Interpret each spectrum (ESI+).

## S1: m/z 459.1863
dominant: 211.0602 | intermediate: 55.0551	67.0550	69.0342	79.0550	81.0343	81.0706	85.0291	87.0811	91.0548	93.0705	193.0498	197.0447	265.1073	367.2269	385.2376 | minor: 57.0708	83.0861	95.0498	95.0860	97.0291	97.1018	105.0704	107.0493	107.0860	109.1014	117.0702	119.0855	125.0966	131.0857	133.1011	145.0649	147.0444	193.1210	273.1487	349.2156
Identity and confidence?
Fragment formulas: 211.0602 C10H11O5+, 87.0811 C5H11O+. Likely formula C21H30O11 ([M+H]+, ion C21H31O11+). (p = 0.85). Energy setting: 27.5.

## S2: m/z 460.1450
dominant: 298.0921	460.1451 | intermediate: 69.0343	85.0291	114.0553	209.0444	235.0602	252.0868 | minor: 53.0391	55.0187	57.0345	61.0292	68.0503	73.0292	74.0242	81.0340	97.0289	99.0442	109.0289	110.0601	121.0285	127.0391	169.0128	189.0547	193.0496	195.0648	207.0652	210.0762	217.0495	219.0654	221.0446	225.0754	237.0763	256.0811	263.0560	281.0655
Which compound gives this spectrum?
Assigned ions: 298.0921 C13H16NO7+, 235.0602 C12H11O5+, 85.0291 C4H5O2+. Tentative composition C19H26NO12+. (p = 0.68). Energy setting: 27.5.

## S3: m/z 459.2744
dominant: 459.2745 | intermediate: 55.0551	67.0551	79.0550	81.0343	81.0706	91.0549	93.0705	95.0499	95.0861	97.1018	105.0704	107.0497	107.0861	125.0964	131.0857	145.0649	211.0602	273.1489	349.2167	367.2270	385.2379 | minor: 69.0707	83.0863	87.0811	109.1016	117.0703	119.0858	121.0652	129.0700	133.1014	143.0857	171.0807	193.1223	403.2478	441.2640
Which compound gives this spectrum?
Main product ions: 385.2379 C24H33O4+, 367.2270 C24H31O3+. Ion formula C27H39O6+; adduct and structure open. (p = 0.96). Energy setting: 27.5.

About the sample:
Species named by the depositors: Pleuropterus multiflorus
Mass spectrometer: Q Exactive
Study: Reference metabolome of Pleuropterus multiflorus, several tissues, redundant spectra removed
